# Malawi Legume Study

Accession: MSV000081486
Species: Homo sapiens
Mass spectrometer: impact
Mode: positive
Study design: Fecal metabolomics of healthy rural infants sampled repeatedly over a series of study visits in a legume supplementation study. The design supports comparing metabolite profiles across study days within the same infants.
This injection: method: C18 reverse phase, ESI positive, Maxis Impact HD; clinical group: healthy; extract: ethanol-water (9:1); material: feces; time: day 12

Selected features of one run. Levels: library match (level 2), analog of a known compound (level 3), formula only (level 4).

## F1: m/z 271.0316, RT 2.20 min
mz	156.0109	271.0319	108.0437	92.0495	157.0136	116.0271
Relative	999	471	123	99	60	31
label	C6H6NO2S+ from *S(=O)(=O)c1ccc(N)cc1	C9H11N4O2S2+ (precursor)	C6H6NO+	C6H6N+ from *c1ccc(N)cc1	-	C3H6N3S+
ID: [M+H]+ of sulfamethizole (C9H10N4O2S2); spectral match. Cc1nnc(NS(=O)(=O)c2ccc(N)cc2)s1

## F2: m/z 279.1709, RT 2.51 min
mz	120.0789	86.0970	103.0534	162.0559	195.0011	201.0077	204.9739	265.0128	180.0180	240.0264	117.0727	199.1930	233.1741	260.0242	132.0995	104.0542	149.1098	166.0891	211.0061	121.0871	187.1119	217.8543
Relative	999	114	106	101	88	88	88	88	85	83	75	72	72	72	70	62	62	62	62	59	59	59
label	-	C5H12N+	C8H7+	C9H8NO2+	-	-	-	-	-	-	-	-	-	-	-	-	-	-	-	C5H13O3+	C13H15O+ (C2H8N2O2 lost)	-
ID: Likely formula C15H22N2O3 ([M+H]+, ion C15H23N2O3+). Estimated probability 0.91.

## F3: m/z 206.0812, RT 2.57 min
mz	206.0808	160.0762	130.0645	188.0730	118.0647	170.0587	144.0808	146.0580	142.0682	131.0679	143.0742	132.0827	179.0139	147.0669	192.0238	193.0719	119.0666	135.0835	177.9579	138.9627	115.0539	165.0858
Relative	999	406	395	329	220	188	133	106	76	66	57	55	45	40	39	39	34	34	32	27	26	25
label	C11H12NO3+ (precursor)	C10H10NO+ (CH2O2 lost)	C9H8N+ indolylmethyl (quinolinium)	-	C8H8N+ from *c1c[nH]c2ccccc12	-	C10H10N+ (CH2O3 lost)	-	-	-	-	-	-	-	-	-	-	-	-	-	C9H7+ (C2H5NO3 lost)	-
ID: Neutral formula C11H11NO3 ([M+H]+); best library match Indolelactic acid, SMILES O=C(O)C(O)Cc1c[nH]c2ccccc12.

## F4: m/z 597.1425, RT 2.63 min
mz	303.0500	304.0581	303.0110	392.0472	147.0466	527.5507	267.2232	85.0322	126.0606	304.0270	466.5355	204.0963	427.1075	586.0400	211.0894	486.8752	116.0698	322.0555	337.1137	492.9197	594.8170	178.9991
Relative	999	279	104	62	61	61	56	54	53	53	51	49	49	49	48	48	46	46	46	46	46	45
label	C15H11O7+	-	-	-	-	-	-	-	-	-	-	-	C15H23O14+	-	-	-	-	-	C13H21O10+	-	-	-
ID: Ion formula C26H29O16+; adduct and structure open. Class: Flavonoids. Estimated probability 0.95.

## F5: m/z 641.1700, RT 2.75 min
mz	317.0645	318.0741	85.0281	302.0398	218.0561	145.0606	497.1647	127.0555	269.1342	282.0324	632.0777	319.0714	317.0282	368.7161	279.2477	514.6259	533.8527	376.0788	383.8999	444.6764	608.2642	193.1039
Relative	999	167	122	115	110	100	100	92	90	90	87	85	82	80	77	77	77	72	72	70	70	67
label	C16H13O7+	-	C4H5O2+	-	-	-	C23H29O12+	C10H7+	C21H17+	-	-	-	C15H9O8+	-	-	-	-	-	-	-	-	-
ID: Ion formula C28H33O17+; adduct and structure open. Class: Flavonoids. Estimated probability 0.99.

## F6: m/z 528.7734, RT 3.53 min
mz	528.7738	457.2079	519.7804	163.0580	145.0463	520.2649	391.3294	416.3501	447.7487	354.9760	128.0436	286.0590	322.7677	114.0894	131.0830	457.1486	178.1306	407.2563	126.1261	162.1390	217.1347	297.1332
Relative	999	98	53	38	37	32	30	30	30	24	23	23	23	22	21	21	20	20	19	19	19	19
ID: No confident match or formula.

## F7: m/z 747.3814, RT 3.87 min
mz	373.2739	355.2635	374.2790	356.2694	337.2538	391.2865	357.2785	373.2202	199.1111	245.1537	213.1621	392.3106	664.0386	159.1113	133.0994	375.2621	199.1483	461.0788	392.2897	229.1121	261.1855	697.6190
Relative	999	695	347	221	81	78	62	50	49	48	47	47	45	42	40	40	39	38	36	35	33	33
label	C24H37O3+	C24H35O2+	-	-	C24H33O+	C24H39O4+	C24H37O2+	C19H33O7+	C14H15O+	C16H21O2+	-	-	-	-	-	-	-	-	-	-	-	-
ID: Likely formula C36H58O16 ([M+H]+, ion C36H59O16+). Class: Steroids and steroid derivatives. Estimated probability 0.95.
Possible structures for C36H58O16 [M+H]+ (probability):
CC(CCC(=O)O)C1CCC2C3C(O)CC4CC(OC5OC(C(=O)O)C(OC6OC(CO)C(O)C(O)C6O)C(O)C5O)CCC4(C)C3CC(O)C12C (in silico): 0.09
CC(CCC(=O)O)C1CCC2C3C(O)CC4CC(OC5OC(C(=O)O)C(O)C(OC6OC(CO)C(O)C(O)C6O)C5O)CCC4(C)C3CC(O)C12C (in silico): 0.07
not listed: 0.84

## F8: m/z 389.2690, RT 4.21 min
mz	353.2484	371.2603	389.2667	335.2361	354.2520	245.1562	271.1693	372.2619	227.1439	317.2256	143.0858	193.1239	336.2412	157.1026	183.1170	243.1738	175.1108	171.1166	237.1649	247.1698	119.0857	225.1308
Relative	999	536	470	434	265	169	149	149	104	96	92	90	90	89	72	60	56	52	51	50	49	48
label	C24H33O2+ (2 H2O lost)	C24H35O3+ (H2O lost)	C24H37O4+ (precursor)	C24H31O+ (3 H2O lost)	-	-	C18H23O2+	-	C16H19O+	C24H29+ (H8O4 lost)	C11H11+	C12H17O2+	-	-	C14H15+	C17H23O+	C12H15O+	C13H15+	-	C16H23O2+	C9H11+	-
ID: Ion formula C24H37O4+; adduct and structure open. Class: Steroids and steroid derivatives. Estimated probability 1.00.

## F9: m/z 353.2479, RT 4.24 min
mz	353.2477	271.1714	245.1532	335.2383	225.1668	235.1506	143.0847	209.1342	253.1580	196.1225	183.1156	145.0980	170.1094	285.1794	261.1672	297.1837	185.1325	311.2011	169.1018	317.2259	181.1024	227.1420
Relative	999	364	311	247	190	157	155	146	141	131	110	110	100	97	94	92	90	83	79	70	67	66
label	C24H33O2+ (precursor)	C18H23O2+ (C6H10 lost)	C16H21O2+	C24H31O+ (H2O lost)	-	-	C11H11+	C16H17+	C18H21O+	-	C14H15+	-	-	-	-	C20H25O2+ (C4H8 lost)	C14H17+	C21H27O2+ (C3H6 lost)	C13H13+	C24H29+ (2 H2O lost)	C14H13+	C16H19O+
ID: Ion formula C24H33O2+; adduct and structure open. Class: Steroids and steroid derivatives. May be an in-source fragment. Estimated probability 1.00.

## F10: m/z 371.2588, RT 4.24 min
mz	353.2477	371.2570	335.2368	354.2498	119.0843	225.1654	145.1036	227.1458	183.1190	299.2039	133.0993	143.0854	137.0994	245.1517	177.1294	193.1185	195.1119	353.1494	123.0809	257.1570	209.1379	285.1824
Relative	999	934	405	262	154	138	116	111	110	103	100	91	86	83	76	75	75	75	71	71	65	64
label	C24H33O2+ (H2O lost)	C24H35O3+ (precursor)	C24H31O+ (2 H2O lost)	-	-	C17H21+	-	-	-	-	-	C11H11+	-	-	-	-	-	-	C8H11O+	-	-	-
ID: Ion formula C24H35O3+; adduct and structure open. Estimated probability 0.98.

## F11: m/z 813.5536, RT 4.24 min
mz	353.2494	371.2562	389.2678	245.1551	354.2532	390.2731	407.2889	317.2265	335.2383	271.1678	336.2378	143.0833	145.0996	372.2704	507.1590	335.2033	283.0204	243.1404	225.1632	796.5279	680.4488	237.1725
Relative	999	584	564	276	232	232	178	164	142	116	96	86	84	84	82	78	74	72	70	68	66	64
label	C24H33O2+	C24H35O3+	C24H37O4+	C16H21O2+	-	-	-	C24H29+	C24H31O+	C18H23O2+	-	-	-	-	-	C23H27O2+	-	-	C17H21+	-	-	-
ID: Ion formula C48H77O10+; adduct and structure open. Class: Steroids and steroid derivatives. Estimated probability 1.00.

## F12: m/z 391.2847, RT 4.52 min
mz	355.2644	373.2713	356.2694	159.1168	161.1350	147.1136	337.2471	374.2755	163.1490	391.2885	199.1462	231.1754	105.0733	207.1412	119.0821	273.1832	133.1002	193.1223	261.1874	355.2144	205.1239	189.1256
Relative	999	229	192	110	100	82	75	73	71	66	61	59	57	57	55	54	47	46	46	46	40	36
label	C24H35O2+ (2 H2O lost)	C24H37O3+ (H2O lost)	-	C12H15+	-	-	-	-	C12H19+	C24H39O4+ (precursor)	-	C16H23O+	-	-	-	C18H25O2+	C10H13+	C12H17O2+	-	-	-	-
ID: Ion formula C24H39O4+; adduct and structure open. Class: Steroids and steroid derivatives. Estimated probability 1.00.

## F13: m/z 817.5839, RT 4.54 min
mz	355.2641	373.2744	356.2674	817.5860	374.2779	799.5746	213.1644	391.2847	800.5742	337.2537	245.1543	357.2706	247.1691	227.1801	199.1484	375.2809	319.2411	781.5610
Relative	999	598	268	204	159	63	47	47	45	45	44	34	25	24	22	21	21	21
label	C24H35O2+	C24H37O3+	-	C48H81O10+ (precursor)	-	C48H79O9+ (H2O lost)	C16H21+	C24H39O4+	-	C24H33O+	C16H21O2+	-	-	-	-	-	-	-
ID: Ion formula C48H81O10+; adduct and structure open. Class: Steroids and steroid derivatives. Estimated probability 1.00.
Possible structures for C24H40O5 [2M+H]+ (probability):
cholic acid, CC(CCC(=O)O)C1CCC2C3C(O)CC4CC(O)CCC4(C)C3CC(O)C12C: 0.30
not listed: 0.70

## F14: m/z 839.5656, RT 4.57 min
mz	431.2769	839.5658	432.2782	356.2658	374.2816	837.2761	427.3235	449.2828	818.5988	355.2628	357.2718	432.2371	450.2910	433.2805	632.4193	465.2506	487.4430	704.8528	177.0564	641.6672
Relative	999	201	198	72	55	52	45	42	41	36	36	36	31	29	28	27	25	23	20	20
label	-	C48H80NaO10+ (precursor)	-	-	-	-	C28H43O3+	-	-	-	-	-	-	-	-	-	-	-	-	-
ID: Ion formula C48H80NaO10+; adduct and structure open. Class: Steroids and steroid derivatives. Estimated probability 1.00.

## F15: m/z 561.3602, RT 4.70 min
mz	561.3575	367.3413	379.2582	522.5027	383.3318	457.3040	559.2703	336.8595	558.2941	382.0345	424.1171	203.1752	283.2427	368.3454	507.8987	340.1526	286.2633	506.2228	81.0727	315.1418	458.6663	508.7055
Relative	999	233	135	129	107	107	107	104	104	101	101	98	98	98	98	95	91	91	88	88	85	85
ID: Unknown.

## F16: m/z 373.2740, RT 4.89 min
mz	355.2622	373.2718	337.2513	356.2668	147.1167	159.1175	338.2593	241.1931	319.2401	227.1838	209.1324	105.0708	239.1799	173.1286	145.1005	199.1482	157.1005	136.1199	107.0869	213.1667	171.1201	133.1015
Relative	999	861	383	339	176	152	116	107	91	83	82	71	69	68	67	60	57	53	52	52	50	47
label	C24H35O2+ (H2O lost)	C24H37O3+ (precursor)	C24H33O+ (2 H2O lost)	-	C11H15+	C12H15+	-	-	C24H31+ (3 H2O lost)	-	-	C8H9+	C18H23+	-	C11H13+	C15H19+	C12H13+	-	C8H11+	-	-	C10H13+
ID: Ion formula C24H37O3+; adduct and structure open. Class: Steroids and steroid derivatives. May be an in-source fragment. Estimated probability 1.00.

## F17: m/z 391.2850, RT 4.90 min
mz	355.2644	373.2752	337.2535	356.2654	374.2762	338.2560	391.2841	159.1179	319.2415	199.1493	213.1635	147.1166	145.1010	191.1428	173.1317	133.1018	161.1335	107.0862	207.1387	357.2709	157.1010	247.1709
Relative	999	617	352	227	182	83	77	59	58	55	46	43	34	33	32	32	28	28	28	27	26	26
label	C24H35O2+ (2 H2O lost)	C24H37O3+ (H2O lost)	C24H33O+ (3 H2O lost)	-	-	-	C24H39O4+ (precursor)	C12H15+	C24H31+ (H8O4 lost)	C15H19+	C16H21+	C11H15+	-	-	-	-	-	-	-	-	-	-
ID: Ion formula C24H39O4+; adduct and structure open. May be an in-source fragment. Estimated probability 1.00.

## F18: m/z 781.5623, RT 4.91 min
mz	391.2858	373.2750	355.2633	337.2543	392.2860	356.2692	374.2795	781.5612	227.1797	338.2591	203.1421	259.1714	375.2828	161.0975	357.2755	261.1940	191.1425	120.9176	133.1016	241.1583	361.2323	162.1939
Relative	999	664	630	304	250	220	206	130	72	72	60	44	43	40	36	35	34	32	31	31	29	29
label	C24H39O4+	C24H37O3+	C24H35O2+	C24H33O+	-	-	-	C48H77O8+ (precursor)	C17H23+	-	C14H19O+	C17H23O2+	-	-	-	-	-	-	-	-	-	-
ID: Ion formula C48H77O8+; adduct and structure open. Class: Steroids and steroid derivatives. Estimated probability 1.00.

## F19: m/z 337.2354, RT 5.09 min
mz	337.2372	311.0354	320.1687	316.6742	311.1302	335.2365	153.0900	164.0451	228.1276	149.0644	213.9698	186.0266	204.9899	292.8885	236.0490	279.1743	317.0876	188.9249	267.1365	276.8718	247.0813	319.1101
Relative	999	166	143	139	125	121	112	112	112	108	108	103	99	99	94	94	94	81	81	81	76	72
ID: No confident match or formula.

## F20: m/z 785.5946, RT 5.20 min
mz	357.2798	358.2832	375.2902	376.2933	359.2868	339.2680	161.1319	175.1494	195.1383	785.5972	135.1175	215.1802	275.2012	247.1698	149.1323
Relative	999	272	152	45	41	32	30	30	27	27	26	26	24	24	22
label	C24H37O2+	-	C24H39O3+	-	-	-	-	-	-	C48H81O8+ (precursor)	-	-	-	-	-
ID: Ion formula C48H81O8+; adduct and structure open. Class: Steroids and steroid derivatives. Estimated probability 1.00.

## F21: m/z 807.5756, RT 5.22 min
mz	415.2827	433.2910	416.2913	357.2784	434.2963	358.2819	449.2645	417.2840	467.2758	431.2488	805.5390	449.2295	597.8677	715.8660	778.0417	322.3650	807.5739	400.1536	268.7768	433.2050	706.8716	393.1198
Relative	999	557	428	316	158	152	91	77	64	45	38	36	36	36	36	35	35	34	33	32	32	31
label	-	-	-	-	-	-	C27H38NaO4+	-	-	-	-	-	-	-	-	-	C48H80NaO8+ (precursor)	-	-	-	-	-
ID: Ion formula C48H80NaO8+; adduct and structure open. Estimated probability 0.97.

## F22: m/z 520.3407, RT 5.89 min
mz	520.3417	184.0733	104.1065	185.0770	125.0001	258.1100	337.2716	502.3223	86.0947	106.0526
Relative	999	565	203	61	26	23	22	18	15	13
label	C26H51NO7P+ (precursor)	C5H15NO4P+	C5H14NO+	-	C2H6O4P+	C8H21NO6P+	-	-	-	-
ID: Level 3: LPC 18:2 | C26H50NO7P | [M+H]+.

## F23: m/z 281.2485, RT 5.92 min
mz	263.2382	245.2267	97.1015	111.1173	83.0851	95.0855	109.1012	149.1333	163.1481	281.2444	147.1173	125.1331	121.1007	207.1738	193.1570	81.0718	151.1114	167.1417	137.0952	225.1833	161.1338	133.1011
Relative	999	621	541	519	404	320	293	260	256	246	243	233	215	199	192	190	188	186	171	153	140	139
label	C18H31O+ (H2O lost)	C18H29+ (2 H2O lost)	C7H13+	C8H15+	C6H11+	C7H11+	C8H13+	C11H17+	C12H19+	C18H33O2+ (precursor)	C11H15+	C9H17+	C9H13+	C14H23O+ (C4H10O lost)	-	-	C10H15O+	-	C9H13O+	C14H25O2+ (C4H8 lost)	-	C10H13+
ID: Ion formula C18H33O2+; adduct and structure open. Class: Fatty Acyls. Estimated probability 1.00.

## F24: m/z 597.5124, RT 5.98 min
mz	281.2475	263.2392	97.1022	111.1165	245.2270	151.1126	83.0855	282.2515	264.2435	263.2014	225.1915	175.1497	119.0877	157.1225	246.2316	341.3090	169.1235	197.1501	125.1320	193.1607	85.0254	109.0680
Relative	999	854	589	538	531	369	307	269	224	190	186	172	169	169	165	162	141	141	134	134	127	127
label	C18H33O2+	C18H31O+	C7H13+	C8H15+	C18H29+	C10H15O+	C6H11+	-	-	C17H27O2+	-	-	-	C9H17O2+	-	-	C10H17O2+	-	C9H17+	-	-	-
ID: Ion formula C36H69O6+; adduct and structure open. Class: Fatty Acyls. Estimated probability 0.99.

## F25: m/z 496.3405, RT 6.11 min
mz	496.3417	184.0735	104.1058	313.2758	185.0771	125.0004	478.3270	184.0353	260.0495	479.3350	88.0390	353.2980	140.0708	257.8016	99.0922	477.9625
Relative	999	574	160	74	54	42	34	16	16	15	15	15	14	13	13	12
label	C24H51NO7P+ (precursor)	C5H15NO4P+	C5H14NO+	C19H37O3+	-	C2H6O4P+	C24H49NO6P+ (H2O lost)	-	-	-	-	-	-	-	-	-
ID: Lipid: LPC 16:0 (C24H50NO7P, [M+H]+). The spectrum gives chain length, not branching or attachment site.
